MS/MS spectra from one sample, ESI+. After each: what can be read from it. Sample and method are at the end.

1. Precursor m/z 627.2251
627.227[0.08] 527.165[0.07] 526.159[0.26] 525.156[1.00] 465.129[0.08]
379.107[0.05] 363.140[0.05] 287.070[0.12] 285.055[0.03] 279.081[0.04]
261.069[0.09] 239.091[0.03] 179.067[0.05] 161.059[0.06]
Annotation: Ion C27H40NaO15+, likely [M+Na]+ of C27H40O15; structure open. Likely class: Prenol lipids. Observed at 5.1 min.
Possible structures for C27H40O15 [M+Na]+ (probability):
  CC(=O)OCC1(O)C(O)CC2C(COC3OC(CO)C(O)C(OC(C)=O)C3OC(C)=O)=COC(OC(=O)CC(C)C)C21 (in silico), p=10%
  CC(=O)OCC1OC(OCC2=COC(OC(=O)CC(C)C)C3C2CC(O)C3(O)COC(C)=O)C(OC(C)=O)C(O)C1O (in silico), p=4%
  something else, p=86%
Peaks:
  627.227 C27H40NaO15+ (precursor)
  465.129 C18H25O14+
  379.107 C11H23O14+
  179.067 C8H12NaO3+
  161.059 C10H9O2+

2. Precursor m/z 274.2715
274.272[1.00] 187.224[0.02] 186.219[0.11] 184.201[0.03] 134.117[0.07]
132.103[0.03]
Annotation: Ion C16H36NO2+, likely [M]+ of C16H36NO2; structure open. Observed at 5.7 min.
Possible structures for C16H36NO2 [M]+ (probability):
  decyl-[2-(2-hydroxyethoxy)ethyl]-dimethylazanium, CCCCCCCCCC[N+](C)(C)CCOCCO, p=19%
  decyl-(2-hydroxy-3-methoxypropyl)-dimethylazanium, CCCCCCCCCC[N+](C)(C)CC(O)COC, p=14%
  CCCCCCCCCC[N+](C)(C)CCC(O)CO (in silico), p=4%
  something else, p=63%
Peaks:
  274.272 C16H36NO2+ (precursor)
  186.219 C12H28N+ (loss of C4H8O2)
  134.117 C6H16NO2+
  132.103 C6H14NO2+

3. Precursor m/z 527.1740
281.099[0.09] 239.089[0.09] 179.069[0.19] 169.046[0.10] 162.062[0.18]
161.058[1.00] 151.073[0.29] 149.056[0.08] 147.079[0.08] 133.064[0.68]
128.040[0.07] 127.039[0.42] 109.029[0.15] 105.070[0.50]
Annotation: The ion is C24H31O13+. Observed at 5.7 min.
Peaks:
  239.089 C12H15O5+
  179.069 C10H11O3+
  161.058 C10H9O2+
  151.073 C9H11O2+
  147.079 C10H11O+
  133.064 C9H9O+
  127.039 C6H7O3+
  109.029 C6H5O2+
  105.070 C8H9+

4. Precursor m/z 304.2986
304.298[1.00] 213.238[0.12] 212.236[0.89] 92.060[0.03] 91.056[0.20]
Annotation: Benzododecinium, CCCCCCCCCCCC[N+](C)(C)Cc1ccccc1 or a close isomer (C21H38N, [M]+). Likely class: Benzene and substituted derivatives. Observed at 7.6 min.
Possible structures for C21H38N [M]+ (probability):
  Benzododecinium, CCCCCCCCCCCC[N+](C)(C)Cc1ccccc1, p=97%
  something else, p=3%
Peaks:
  304.298 C21H38N+ (precursor)
  212.236 C14H30N+ (loss of C7H8)
  91.056 C7H7+

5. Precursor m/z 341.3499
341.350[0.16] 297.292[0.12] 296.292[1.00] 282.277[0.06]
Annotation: Ion C21H45N2O+, likely [M+H]+ of C21H44N2O; structure open. Likely class: Fatty Acyls. Observed at 7.9 min.
Possible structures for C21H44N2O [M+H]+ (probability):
  N-[3-(dimethylamino)propyl]hexadecanamide, CCCCCCCCCCCCCCCC(=O)NCCCN(C)C, p=42%
  N-[2-(dimethylamino)ethyl]-N-methylhexadecanamide, CCCCCCCCCCCCCCCC(=O)N(C)CCN(C)C, p=5%
  N-[2-(dimethylamino)ethyl]heptadecanamide, CCCCCCCCCCCCCCCCC(=O)NCCN(C)C, p=4%
  something else, p=49%
Peaks:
  341.350 C21H45N2O+ (precursor)
  297.292 C18H37N2O+ (loss of C3H8)
  296.292 C19H38NO+ (loss of C2H7N)
  282.277 C18H36NO+ (loss of C3H9N)

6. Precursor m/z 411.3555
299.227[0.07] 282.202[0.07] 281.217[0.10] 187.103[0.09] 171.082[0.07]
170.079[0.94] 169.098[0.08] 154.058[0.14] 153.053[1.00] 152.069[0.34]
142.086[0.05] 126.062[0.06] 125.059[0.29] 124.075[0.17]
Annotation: Unassigned. Observed at 8.0 min.

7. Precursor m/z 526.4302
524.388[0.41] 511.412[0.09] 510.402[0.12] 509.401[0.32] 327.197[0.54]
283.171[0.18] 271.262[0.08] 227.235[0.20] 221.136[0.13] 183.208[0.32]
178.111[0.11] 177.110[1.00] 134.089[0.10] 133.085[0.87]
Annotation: Ion C27H60NO8+, likely [M+NH4]+ of C27H56O8; structure open. Likely class: Organooxygen compounds. Observed at 9.2 min.
Possible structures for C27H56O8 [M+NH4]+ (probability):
  CCCCCCCCCCCCCOCCOCCOCCOCCOCCOCCOCCO, p=23%
  CC(C)CCCCCCCCCCOCCOCCOCCOCCOCCOCCOCCO, p=15%
  something else, p=62%
Peaks:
  509.401 C27H57O8+ (loss of NH3)
  327.197 C14H31O8+
  271.262 C17H35O2+
  227.235 C15H31O+

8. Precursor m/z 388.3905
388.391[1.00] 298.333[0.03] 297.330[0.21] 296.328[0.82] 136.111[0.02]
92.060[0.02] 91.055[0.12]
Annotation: N-Benzyldimethylstearyl ammonium, CCCCCCCCCCCCCCCCCC[N+](C)(C)Cc1ccccc1 or a close isomer (C27H50N, [M]+). Likely class: Benzene and substituted derivatives. Observed at 9.9 min.
Possible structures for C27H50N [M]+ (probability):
  N-Benzyldimethylstearyl ammonium, CCCCCCCCCCCCCCCCCC[N+](C)(C)Cc1ccccc1, p=93%
  something else, p=7%
Peaks:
  388.391 C27H50N+ (precursor)
  296.328 C20H42N+ (loss of C7H8)
  91.055 C7H7+

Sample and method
Organism listed for the study: Homo sapiens
Mass spectrometer: maXis
Preparation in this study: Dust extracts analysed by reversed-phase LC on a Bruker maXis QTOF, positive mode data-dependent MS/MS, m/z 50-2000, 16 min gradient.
Health: no asthma
Material: child mattress dust
Data set: Mattress Dust
Accession: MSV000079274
